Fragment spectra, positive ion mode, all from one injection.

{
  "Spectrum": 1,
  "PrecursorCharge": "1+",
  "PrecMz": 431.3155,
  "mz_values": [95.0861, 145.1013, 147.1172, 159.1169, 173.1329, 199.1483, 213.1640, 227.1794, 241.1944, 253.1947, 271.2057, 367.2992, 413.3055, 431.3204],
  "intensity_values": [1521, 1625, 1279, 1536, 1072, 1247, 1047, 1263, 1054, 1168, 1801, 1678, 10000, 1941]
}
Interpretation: Composition C27H43O4+; not identified further. Likely class: Steroids and steroid derivatives. RT 267 s.
Peak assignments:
- 95.0861 C7H11+
- 145.1013 C11H13+
- 147.1172 C11H15+
- 159.1169 C12H15+
- 173.1329 C13H17+
- 199.1483 C15H19+
- 213.1640 C16H21+
- 227.1794 C17H23+
- 241.1944 C18H25+
- 253.1947 C19H25+
- 271.2057 C19H27O+
- 367.2992 C26H39O+ (loss of CH2O2 + H2O)
- 413.3055 C27H41O3+ (loss of H2O)
- 431.3204 C27H43O4+ precursor

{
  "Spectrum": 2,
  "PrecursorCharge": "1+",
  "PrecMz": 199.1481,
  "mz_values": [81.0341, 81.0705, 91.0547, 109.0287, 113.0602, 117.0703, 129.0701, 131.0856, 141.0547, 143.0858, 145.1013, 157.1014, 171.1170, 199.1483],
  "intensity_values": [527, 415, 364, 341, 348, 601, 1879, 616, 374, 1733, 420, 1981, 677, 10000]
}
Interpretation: Composition C15H19+; not identified further. RT 268 s.
Peak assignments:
- 81.0705 C6H9+
- 91.0547 C7H7+
- 117.0703 C9H9+ (loss of C6H10)
- 129.0701 C10H9+ (loss of C5H10)
- 131.0856 C10H11+ (loss of C5H8)
- 143.0858 C11H11+ (loss of C4H8)
- 145.1013 C11H13+ (loss of C4H6)
- 157.1014 C12H13+ (loss of C3H6)
- 171.1170 C13H15+ (loss of C2H4)
- 199.1483 C15H19+ precursor

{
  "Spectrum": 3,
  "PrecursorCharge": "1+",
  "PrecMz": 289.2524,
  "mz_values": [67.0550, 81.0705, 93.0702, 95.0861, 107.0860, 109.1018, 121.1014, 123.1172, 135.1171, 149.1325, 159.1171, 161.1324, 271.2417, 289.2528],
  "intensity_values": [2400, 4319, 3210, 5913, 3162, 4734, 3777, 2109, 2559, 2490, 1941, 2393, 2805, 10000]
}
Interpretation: Composition C20H33O+; not identified further. RT 268 s.
Peak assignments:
- 67.0550 C5H7+
- 81.0705 C6H9+
- 93.0702 C7H9+
- 95.0861 C7H11+
- 107.0860 C8H11+
- 109.1018 C8H13+
- 121.1014 C9H13+
- 123.1172 C9H15+
- 135.1171 C10H15+
- 149.1325 C11H17+
- 159.1171 C12H15+
- 161.1324 C12H17+
- 271.2417 C20H31+ (loss of H2O)
- 289.2528 C20H33O+ precursor

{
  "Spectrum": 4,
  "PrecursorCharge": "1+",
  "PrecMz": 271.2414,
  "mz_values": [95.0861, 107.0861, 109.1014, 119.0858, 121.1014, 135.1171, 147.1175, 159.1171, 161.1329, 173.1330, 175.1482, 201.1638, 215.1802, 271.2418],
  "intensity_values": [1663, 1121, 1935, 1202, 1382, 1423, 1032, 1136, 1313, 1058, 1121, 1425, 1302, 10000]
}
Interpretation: Composition C20H31+; not identified further. RT 269 s.
Peak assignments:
- 95.0861 C7H11+
- 107.0861 C8H11+
- 109.1014 C8H13+
- 119.0858 C9H11+
- 121.1014 C9H13+
- 135.1171 C10H15+
- 147.1175 C11H15+
- 159.1171 C12H15+
- 161.1329 C12H17+
- 173.1330 C13H17+ (loss of C7H14)
- 175.1482 C13H19+ (loss of C7H12)
- 201.1638 C15H21+ (loss of C5H10)
- 215.1802 C16H23+ (loss of C4H8)
- 271.2418 C20H31+ precursor

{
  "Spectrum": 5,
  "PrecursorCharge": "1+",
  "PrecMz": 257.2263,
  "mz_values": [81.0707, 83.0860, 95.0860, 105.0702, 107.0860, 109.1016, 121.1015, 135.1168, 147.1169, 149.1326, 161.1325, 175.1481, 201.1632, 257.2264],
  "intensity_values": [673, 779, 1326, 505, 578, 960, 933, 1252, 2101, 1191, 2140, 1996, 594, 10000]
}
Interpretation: Composition C19H29+; not identified further. Likely class: Steroids and steroid derivatives. RT 271 s.
Candidates, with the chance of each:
- 12% Androstane-3,17-diol, CC12CCC3C(CCC4CC(O)CCC43C)C1CCC2O as [M+H-2H2O]+
- 9% CC12CCCC1C1CC=C3CC(O)CCC3(C)C1CC2 as [M+H-H2O]+
- 9% CC12CCCC=C1CCC1C2CCC2(C)C(O)CCC12 as [M+H-H2O]+
- 70% something else
Peak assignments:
- 81.0707 C6H9+
- 83.0860 C6H11+
- 95.0860 C7H11+
- 105.0702 C8H9+
- 107.0860 C8H11+
- 109.1016 C8H13+
- 121.1015 C9H13+
- 135.1168 C10H15+
- 147.1169 C11H15+
- 149.1326 C11H17+
- 161.1325 C12H17+ (loss of C7H12)
- 175.1481 C13H19+ (loss of C6H10)
- 201.1632 C15H21+ (loss of C4H8)
- 257.2264 C19H29+ precursor

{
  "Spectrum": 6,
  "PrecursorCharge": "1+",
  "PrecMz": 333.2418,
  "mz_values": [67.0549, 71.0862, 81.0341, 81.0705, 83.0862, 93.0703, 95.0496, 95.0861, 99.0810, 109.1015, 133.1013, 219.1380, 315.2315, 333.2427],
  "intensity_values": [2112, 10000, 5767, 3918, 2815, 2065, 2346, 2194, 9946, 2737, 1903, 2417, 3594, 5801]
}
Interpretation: Composition C21H33O3+; not identified further. RT 272 s.
Peak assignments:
- 67.0549 C5H7+
- 71.0862 C5H11+
- 81.0341 C5H5O+
- 81.0705 C6H9+
- 83.0862 C6H11+
- 93.0703 C7H9+
- 95.0496 C6H7O+
- 95.0861 C7H11+
- 99.0810 C6H11O+
- 109.1015 C8H13+
- 133.1013 C10H13+
- 219.1380 C14H19O2+
- 315.2315 C21H31O2+ (loss of H2O)
- 333.2427 C21H33O3+ precursor

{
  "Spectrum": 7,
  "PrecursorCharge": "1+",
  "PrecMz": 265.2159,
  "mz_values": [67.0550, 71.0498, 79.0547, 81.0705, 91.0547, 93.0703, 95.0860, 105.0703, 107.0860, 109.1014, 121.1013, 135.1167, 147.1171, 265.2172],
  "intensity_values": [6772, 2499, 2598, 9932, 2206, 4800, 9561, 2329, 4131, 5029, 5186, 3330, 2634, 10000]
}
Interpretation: Composition C17H29O2+; not identified further. Likely class: Fatty Acyls. RT 273 s.
Peak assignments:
- 67.0550 C5H7+
- 71.0498 C4H7O+
- 79.0547 C6H7+
- 81.0705 C6H9+
- 91.0547 C7H7+
- 93.0703 C7H9+
- 95.0860 C7H11+
- 105.0703 C8H9+
- 107.0860 C8H11+
- 109.1014 C8H13+
- 121.1013 C9H13+
- 135.1167 C10H15+
- 147.1171 C11H15+
- 265.2172 C17H29O2+ precursor

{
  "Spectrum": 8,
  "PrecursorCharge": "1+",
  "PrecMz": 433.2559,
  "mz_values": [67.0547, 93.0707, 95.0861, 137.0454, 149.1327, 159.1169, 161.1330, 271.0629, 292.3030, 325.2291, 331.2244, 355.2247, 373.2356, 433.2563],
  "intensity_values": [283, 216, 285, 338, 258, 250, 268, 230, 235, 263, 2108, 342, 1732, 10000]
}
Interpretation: Likely formula C23H38O6 ([M+Na]+, ion C23H38NaO6+). RT 273 s.
Peak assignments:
- 67.0547 C5H7+
- 93.0707 C7H9+
- 95.0861 C7H11+
- 137.0454 C4H9O5+
- 149.1327 C11H17+
- 159.1169 C12H15+
- 161.1330 C12H17+
- 331.2244 C19H32NaO3+
- 355.2247 C21H32NaO3+ (loss of C2H6O3)
- 373.2356 C21H34NaO4+ (loss of C2H4O2)
- 433.2563 C23H38NaO6+ precursor

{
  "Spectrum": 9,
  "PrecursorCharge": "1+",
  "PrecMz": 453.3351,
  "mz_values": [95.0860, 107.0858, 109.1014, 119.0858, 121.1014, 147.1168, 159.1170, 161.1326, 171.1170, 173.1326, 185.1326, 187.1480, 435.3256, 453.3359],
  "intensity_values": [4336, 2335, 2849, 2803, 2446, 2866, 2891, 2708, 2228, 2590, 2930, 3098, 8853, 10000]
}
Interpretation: Composition C30H45O3+; not identified further. RT 273 s.
Peak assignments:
- 95.0860 C7H11+
- 107.0858 C8H11+
- 109.1014 C8H13+
- 119.0858 C9H11+
- 121.1014 C9H13+
- 147.1168 C11H15+
- 159.1170 C12H15+
- 161.1326 C12H17+
- 171.1170 C13H15+
- 173.1326 C13H17+
- 185.1326 C14H17+
- 187.1480 C14H19+
- 435.3256 C30H43O2+ (loss of H2O)
- 453.3359 C30H45O3+ precursor

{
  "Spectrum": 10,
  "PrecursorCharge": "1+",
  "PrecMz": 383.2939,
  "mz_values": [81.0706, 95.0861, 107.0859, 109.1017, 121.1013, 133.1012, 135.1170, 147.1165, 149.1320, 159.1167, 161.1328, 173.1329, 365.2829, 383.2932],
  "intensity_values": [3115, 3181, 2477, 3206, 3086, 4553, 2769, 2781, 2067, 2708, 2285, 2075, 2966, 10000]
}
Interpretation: Composition C26H39O2+; not identified further. RT 274 s.
Peak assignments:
- 81.0706 C6H9+
- 95.0861 C7H11+
- 107.0859 C8H11+
- 109.1017 C8H13+
- 121.1013 C9H13+
- 133.1012 C10H13+
- 135.1170 C10H15+
- 147.1165 C11H15+
- 149.1320 C11H17+
- 159.1167 C12H15+
- 161.1328 C12H17+
- 173.1329 C13H17+
- 365.2829 C26H37O+ (loss of H2O)
- 383.2932 C26H39O2+ precursor

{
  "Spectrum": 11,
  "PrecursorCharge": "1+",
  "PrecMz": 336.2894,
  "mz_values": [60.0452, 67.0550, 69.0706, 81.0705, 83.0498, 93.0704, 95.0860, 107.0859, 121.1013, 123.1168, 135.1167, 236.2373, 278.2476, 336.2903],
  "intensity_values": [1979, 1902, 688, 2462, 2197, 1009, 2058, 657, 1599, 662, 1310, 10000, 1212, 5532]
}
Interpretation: Composition C21H38NO2+; not identified further. RT 275 s.
Peak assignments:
- 60.0452 C2H6NO+
- 67.0550 C5H7+
- 69.0706 C5H9+
- 81.0705 C6H9+
- 83.0498 C5H7O+
- 93.0704 C7H9+
- 95.0860 C7H11+
- 107.0859 C8H11+
- 121.1013 C9H13+
- 123.1168 C9H15+
- 135.1167 C10H15+
- 236.2373 C16H30N+
- 278.2476 C18H32NO+ (loss of C3H6O)
- 336.2903 C21H38NO2+ precursor

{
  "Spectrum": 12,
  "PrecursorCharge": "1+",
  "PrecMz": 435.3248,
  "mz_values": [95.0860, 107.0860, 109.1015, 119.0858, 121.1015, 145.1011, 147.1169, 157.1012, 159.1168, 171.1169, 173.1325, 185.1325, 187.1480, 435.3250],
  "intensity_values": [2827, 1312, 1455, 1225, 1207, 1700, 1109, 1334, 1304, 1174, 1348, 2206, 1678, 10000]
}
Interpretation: Composition C30H43O2+; not identified further. Co-elutes with scan 9, which gives this ion as a fragment: possibly formed in the source. RT 275 s.
Peak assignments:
- 95.0860 C7H11+
- 107.0860 C8H11+
- 109.1015 C8H13+
- 119.0858 C9H11+
- 121.1015 C9H13+
- 145.1011 C11H13+
- 147.1169 C11H15+
- 157.1012 C12H13+
- 159.1168 C12H15+
- 171.1169 C13H15+
- 173.1325 C13H17+
- 185.1325 C14H17+
- 187.1480 C14H19+
- 435.3250 C30H43O2+ precursor

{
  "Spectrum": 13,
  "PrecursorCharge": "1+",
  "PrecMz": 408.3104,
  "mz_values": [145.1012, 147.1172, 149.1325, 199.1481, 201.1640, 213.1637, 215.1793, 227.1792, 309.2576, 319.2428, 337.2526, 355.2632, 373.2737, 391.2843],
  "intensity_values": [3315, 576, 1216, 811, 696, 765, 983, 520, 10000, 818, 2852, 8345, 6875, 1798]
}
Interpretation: Level 3: C24H38O4 | [M+NH4]+ | 12-Ketolithocholic acid or isomer | CC(CCC(=O)O)C1CCC2C3CCC4CC(O)CCC4(C)C3CC(=O)C12C. (Steroids and steroid derivatives). RT 277 s.
Peak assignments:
- 145.1012 C11H13+
- 147.1172 C11H15+
- 149.1325 C11H17+
- 199.1481 C15H19+
- 201.1640 C15H21+
- 213.1637 C16H21+
- 215.1793 C16H23+
- 309.2576 C23H33+ (loss of CH9NO4)
- 337.2526 C24H33O+ (loss of H9NO3)
- 355.2632 C24H35O2+ (loss of 2 H2O + NH3)
- 373.2737 C24H37O3+ (loss of H2O + NH3)
- 391.2843 C24H39O4+ (loss of NH3)

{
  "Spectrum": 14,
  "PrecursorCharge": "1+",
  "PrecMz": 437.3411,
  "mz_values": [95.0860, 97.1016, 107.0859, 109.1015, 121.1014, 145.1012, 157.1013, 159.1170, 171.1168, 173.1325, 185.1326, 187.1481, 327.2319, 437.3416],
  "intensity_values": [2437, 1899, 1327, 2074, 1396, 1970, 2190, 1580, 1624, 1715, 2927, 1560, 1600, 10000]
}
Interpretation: Composition C30H45O2+; not identified further. RT 278 s.
Peak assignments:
- 95.0860 C7H11+
- 97.1016 C7H13+
- 107.0859 C8H11+
- 109.1015 C8H13+
- 121.1014 C9H13+
- 145.1012 C11H13+
- 157.1013 C12H13+
- 159.1170 C12H15+
- 171.1168 C13H15+
- 173.1325 C13H17+
- 185.1326 C14H17+
- 187.1481 C14H19+
- 327.2319 C22H31O2+
- 437.3416 C30H45O2+ precursor

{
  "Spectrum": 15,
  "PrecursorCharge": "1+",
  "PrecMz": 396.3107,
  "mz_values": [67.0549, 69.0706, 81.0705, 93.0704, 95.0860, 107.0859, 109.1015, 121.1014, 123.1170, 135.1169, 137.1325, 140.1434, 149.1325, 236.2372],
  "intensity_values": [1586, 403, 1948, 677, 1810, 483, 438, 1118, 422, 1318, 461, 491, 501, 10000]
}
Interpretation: Composition C23H42NO4+; not identified further. Likely class: Fatty Acyls. RT 280 s.
Peak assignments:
- 67.0549 C5H7+
- 69.0706 C5H9+
- 81.0705 C6H9+
- 93.0704 C7H9+
- 95.0860 C7H11+
- 107.0859 C8H11+
- 109.1015 C8H13+
- 121.1014 C9H13+
- 123.1170 C9H15+
- 135.1169 C10H15+
- 137.1325 C10H17+
- 140.1434 C9H18N+
- 149.1325 C11H17+
- 236.2372 C16H30N+

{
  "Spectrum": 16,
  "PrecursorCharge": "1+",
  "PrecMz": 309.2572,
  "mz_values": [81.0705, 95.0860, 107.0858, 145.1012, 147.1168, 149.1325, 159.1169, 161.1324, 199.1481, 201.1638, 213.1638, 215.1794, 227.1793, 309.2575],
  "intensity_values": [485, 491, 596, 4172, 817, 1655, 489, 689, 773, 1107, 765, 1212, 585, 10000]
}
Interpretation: Composition C23H33+; not identified further. Possibly formed in the source. RT 280 s.
Peak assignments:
- 81.0705 C6H9+
- 95.0860 C7H11+
- 107.0858 C8H11+
- 145.1012 C11H13+
- 147.1168 C11H15+
- 149.1325 C11H17+
- 159.1169 C12H15+
- 161.1324 C12H17+
- 199.1481 C15H19+
- 201.1638 C15H21+
- 213.1638 C16H21+ (loss of C7H12)
- 215.1794 C16H23+ (loss of C7H10)
- 227.1793 C17H23+ (loss of C6H10)
- 309.2575 C23H33+ precursor

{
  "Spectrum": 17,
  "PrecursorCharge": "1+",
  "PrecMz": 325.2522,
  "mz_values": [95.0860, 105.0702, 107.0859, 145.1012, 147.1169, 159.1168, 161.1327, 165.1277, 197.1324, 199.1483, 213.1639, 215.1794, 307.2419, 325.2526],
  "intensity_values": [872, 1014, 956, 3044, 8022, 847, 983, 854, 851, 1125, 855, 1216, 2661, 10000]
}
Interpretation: Composition C23H33O+; not identified further. RT 280 s.
Peak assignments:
- 95.0860 C7H11+
- 105.0702 C8H9+
- 107.0859 C8H11+
- 145.1012 C11H13+
- 147.1169 C11H15+
- 159.1168 C12H15+
- 161.1327 C12H17+
- 165.1277 C11H17O+
- 197.1324 C15H17+
- 199.1483 C15H19+
- 213.1639 C16H21+
- 215.1794 C16H23+
- 307.2419 C23H31+ (loss of H2O)
- 325.2526 C23H33O+ precursor

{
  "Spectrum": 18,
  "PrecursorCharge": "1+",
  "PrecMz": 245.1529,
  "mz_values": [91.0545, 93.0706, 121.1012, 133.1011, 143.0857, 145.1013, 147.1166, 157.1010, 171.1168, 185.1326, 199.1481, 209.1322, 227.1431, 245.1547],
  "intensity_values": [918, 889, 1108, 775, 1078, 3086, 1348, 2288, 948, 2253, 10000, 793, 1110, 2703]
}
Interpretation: Likely formula C16H20O2 ([M+H]+, ion C16H21O2+). RT 281 s.
Candidates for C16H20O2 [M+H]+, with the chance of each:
- 21% Fenestrel, CCC1C(c2ccccc2)=CCC(C(=O)O)C1C
- 79% something else
Peak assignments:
- 91.0545 C7H7+
- 93.0706 C7H9+
- 121.1012 C9H13+
- 133.1011 C10H13+
- 143.0857 C11H11+
- 145.1013 C11H13+
- 147.1166 C11H15+ (loss of C5H6O2)
- 157.1010 C12H13+ (loss of C4H8O2)
- 171.1168 C13H15+ (loss of C3H6O2)
- 185.1326 C14H17+ (loss of C2H4O2)
- 199.1481 C15H19+ (loss of CH2O2)
- 209.1322 C16H17+ (loss of 2 H2O)
- 227.1431 C16H19O+ (loss of H2O)
- 245.1547 C16H21O2+ precursor

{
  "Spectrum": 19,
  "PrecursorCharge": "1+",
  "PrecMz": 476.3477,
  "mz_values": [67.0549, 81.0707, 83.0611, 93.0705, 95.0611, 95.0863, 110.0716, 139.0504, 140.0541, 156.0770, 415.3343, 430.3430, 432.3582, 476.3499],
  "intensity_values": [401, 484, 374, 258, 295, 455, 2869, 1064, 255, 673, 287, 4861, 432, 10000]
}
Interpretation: Composition C27H46N3O4+; not identified further. RT 281 s.
Peak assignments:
- 67.0549 C5H7+
- 81.0707 C6H9+
- 83.0611 C4H7N2+
- 93.0705 C7H9+
- 95.0611 C5H7N2+
- 95.0863 C7H11+
- 110.0716 C5H8N3+
- 139.0504 C6H7N2O2+
- 156.0770 C6H10N3O2+
- 415.3343 C26H43N2O2+ (loss of CH3NO2)
- 430.3430 C26H44N3O2+ (loss of CH2O2)
- 432.3582 C26H46N3O2+ (loss of CO2)
- 476.3499 C27H46N3O4+ precursor

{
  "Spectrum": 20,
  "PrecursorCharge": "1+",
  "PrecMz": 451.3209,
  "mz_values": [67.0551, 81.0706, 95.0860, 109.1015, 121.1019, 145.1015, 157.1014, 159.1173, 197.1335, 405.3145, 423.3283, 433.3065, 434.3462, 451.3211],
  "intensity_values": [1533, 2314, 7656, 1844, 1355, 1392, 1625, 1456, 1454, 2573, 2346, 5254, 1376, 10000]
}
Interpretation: Composition C30H43O3+; not identified further. RT 282 s.
Peak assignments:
- 67.0551 C5H7+
- 81.0706 C6H9+
- 95.0860 C7H11+
- 109.1015 C8H13+
- 121.1019 C9H13+
- 145.1015 C11H13+
- 157.1014 C12H13+
- 159.1173 C12H15+
- 197.1335 C15H17+
- 405.3145 C29H41O+ (loss of CH2O2)
- 423.3283 C29H43O2+ (loss of CO)
- 451.3211 C30H43O3+ precursor

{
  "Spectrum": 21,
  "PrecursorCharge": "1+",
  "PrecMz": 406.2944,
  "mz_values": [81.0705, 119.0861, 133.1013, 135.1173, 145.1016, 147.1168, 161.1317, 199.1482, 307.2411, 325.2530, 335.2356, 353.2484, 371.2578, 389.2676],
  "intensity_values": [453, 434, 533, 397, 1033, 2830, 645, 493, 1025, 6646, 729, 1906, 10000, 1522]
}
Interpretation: Composition C24H40NO4+; not identified further. Likely class: Steroids and steroid derivatives. RT 282 s.
Peak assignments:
- 81.0705 C6H9+
- 119.0861 C9H11+
- 133.1013 C10H13+
- 145.1016 C11H13+
- 147.1168 C11H15+
- 199.1482 C15H19+
- 307.2411 C23H31+ (loss of CH9NO4)
- 325.2530 C23H33O+ (loss of CH7NO3)
- 353.2484 C24H33O2+ (loss of 2 H2O + NH3)
- 371.2578 C24H35O3+ (loss of H2O + NH3)
- 389.2676 C24H37O4+ (loss of NH3)

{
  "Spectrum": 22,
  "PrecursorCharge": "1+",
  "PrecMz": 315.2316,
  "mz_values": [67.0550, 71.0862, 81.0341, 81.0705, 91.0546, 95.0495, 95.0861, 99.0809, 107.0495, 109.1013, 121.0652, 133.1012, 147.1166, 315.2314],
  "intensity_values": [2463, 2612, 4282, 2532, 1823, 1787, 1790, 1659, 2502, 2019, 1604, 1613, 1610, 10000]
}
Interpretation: Composition C21H31O2+; not identified further. RT 282 s.
Peak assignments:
- 67.0550 C5H7+
- 71.0862 C5H11+
- 81.0341 C5H5O+
- 81.0705 C6H9+
- 91.0546 C7H7+
- 95.0495 C6H7O+
- 95.0861 C7H11+
- 99.0809 C6H11O+
- 107.0495 C7H7O+
- 109.1013 C8H13+
- 121.0652 C8H9O+
- 133.1012 C10H13+
- 147.1166 C11H15+
- 315.2314 C21H31O2+ precursor

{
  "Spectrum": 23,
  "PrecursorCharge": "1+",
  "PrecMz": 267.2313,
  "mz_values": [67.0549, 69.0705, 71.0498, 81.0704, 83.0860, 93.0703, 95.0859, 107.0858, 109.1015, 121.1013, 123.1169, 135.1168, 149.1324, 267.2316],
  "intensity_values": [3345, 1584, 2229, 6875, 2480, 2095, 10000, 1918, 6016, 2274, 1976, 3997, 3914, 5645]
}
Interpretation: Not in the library, but it fragments like FA 20:2 offset by -42.0470 = -C3H6. That gives C17H30O2 ([M+H]+). Likely change: C3H6 fewer (shorter chain). Treat the relationship as a lead only. RT 283 s.
Peak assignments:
- 67.0549 C5H7+
- 69.0705 C5H9+
- 81.0704 C6H9+
- 83.0860 C6H11+
- 93.0703 C7H9+
- 95.0859 C7H11+
- 107.0858 C8H11+
- 109.1015 C8H13+
- 121.1013 C9H13+
- 123.1169 C9H15+
- 135.1168 C10H15+
- 149.1324 C11H17+
- 267.2316 C17H31O2+ precursor

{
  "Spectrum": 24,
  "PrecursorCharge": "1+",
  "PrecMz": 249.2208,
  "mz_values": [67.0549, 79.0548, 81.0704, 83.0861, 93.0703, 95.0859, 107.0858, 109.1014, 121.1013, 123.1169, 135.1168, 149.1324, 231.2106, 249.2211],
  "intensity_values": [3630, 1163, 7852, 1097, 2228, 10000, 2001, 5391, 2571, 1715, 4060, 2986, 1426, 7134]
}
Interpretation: Composition C17H29O+; not identified further. RT 283 s.
Peak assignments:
- 67.0549 C5H7+
- 79.0548 C6H7+
- 81.0704 C6H9+
- 83.0861 C6H11+
- 93.0703 C7H9+
- 95.0859 C7H11+
- 107.0858 C8H11+
- 109.1014 C8H13+
- 121.1013 C9H13+
- 123.1169 C9H15+
- 135.1168 C10H15+
- 149.1324 C11H17+
- 231.2106 C17H27+ (loss of H2O)
- 249.2211 C17H29O+ precursor

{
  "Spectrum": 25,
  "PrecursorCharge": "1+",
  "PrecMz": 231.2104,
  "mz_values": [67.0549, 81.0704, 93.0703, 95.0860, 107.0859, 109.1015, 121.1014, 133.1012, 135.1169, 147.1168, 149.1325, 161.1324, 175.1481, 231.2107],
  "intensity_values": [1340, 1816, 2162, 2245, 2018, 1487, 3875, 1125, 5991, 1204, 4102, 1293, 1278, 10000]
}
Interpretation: Composition C17H27+; not identified further. RT 283 s.
Peak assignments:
- 67.0549 C5H7+
- 81.0704 C6H9+
- 93.0703 C7H9+
- 95.0860 C7H11+
- 107.0859 C8H11+
- 109.1015 C8H13+
- 121.1014 C9H13+
- 133.1012 C10H13+ (loss of C7H14)
- 135.1169 C10H15+ (loss of C7H12)
- 147.1168 C11H15+ (loss of C6H12)
- 149.1325 C11H17+ (loss of C6H10)
- 161.1324 C12H17+ (loss of C5H10)
- 175.1481 C13H19+ (loss of C4H8)
- 231.2107 C17H27+ precursor

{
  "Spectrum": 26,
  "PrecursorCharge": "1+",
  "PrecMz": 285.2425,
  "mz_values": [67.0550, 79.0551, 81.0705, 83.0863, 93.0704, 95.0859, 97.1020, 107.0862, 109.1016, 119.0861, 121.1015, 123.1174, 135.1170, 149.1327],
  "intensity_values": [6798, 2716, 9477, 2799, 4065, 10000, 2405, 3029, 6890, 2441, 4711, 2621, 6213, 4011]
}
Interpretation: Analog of FA 18:2;O; mass difference -12.0000, -C. That gives C17H32O3 ([M+H]+). Treat the relationship as a lead only. RT 283 s.
Peak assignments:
- 67.0550 C5H7+
- 79.0551 C6H7+
- 81.0705 C6H9+
- 83.0863 C6H11+
- 93.0704 C7H9+
- 95.0859 C7H11+
- 97.1020 C7H13+
- 107.0862 C8H11+
- 109.1016 C8H13+
- 119.0861 C9H11+
- 121.1015 C9H13+
- 123.1174 C9H15+
- 135.1170 C10H15+
- 149.1327 C11H17+

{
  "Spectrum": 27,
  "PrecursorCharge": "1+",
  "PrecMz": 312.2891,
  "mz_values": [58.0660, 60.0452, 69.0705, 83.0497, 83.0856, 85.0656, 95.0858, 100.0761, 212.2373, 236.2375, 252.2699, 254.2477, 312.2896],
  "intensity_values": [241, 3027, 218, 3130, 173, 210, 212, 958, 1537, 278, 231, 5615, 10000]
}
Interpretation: Composition C19H38NO2+; not identified further. RT 284 s.
Peak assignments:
- 58.0660 C3H8N+
- 60.0452 C2H6NO+
- 83.0497 C5H7O+
- 100.0761 C5H10NO+
- 212.2373 C14H30N+
- 236.2375 C16H30N+ (loss of C3H8O2)
- 252.2699 C17H34N+ (loss of C2H4O2)
- 254.2477 C16H32NO+ (loss of C3H6O)
- 312.2896 C19H38NO2+ precursor

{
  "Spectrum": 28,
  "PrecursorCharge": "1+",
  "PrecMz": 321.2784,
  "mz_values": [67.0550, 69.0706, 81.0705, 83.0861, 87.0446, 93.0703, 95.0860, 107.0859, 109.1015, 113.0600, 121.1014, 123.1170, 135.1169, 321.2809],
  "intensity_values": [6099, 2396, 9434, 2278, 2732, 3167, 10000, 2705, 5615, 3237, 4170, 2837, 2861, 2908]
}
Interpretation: Composition C21H37O2+; not identified further. RT 286 s.
Peak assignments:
- 67.0550 C5H7+
- 69.0706 C5H9+
- 81.0705 C6H9+
- 83.0861 C6H11+
- 87.0446 C4H7O2+
- 93.0703 C7H9+
- 95.0860 C7H11+
- 107.0859 C8H11+
- 109.1015 C8H13+
- 113.0600 C6H9O2+
- 121.1014 C9H13+
- 123.1170 C9H15+
- 135.1169 C10H15+
- 321.2809 C21H37O2+ precursor

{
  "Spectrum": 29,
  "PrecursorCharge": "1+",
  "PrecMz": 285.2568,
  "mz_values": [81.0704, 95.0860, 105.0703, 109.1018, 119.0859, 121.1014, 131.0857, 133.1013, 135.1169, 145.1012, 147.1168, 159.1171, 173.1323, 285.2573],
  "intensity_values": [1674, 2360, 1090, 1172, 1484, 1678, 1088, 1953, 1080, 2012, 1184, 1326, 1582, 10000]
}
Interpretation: Composition C21H33+; not identified further. RT 287 s.
Peak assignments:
- 81.0704 C6H9+
- 95.0860 C7H11+
- 105.0703 C8H9+
- 109.1018 C8H13+
- 119.0859 C9H11+
- 121.1014 C9H13+
- 131.0857 C10H11+
- 133.1013 C10H13+
- 135.1169 C10H15+
- 145.1012 C11H13+
- 147.1168 C11H15+
- 159.1171 C12H15+
- 173.1323 C13H17+
- 285.2573 C21H33+ precursor

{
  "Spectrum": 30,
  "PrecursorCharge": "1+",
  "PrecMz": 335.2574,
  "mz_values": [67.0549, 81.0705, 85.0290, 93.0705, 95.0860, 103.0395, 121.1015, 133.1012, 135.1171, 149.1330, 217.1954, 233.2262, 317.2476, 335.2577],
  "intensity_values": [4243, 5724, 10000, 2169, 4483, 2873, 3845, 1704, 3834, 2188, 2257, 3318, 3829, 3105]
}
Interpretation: Composition C21H35O3+; not identified further. RT 288 s.
Peak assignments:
- 67.0549 C5H7+
- 81.0705 C6H9+
- 85.0290 C4H5O2+
- 93.0705 C7H9+
- 95.0860 C7H11+
- 103.0395 C4H7O3+
- 121.1015 C9H13+
- 133.1012 C10H13+
- 135.1171 C10H15+
- 149.1330 C11H17+
- 217.1954 C16H25+
- 233.2262 C17H29+
- 317.2476 C21H33O2+ (loss of H2O)
- 335.2577 C21H35O3+ precursor

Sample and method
Sample origin: Homo sapiens
MS platform: Q Exactive
Study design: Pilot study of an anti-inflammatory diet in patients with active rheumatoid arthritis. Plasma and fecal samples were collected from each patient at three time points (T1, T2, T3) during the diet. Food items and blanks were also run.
Material: feces
Treatment: anti-inflammatory diet
Time: visit T3
Clinical group: rheumatoid arthritis
Extract: methanol-water (1:1)
Method: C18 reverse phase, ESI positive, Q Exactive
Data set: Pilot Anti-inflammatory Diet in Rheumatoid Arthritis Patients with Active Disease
Tags: rheumatoid arthritis, diet
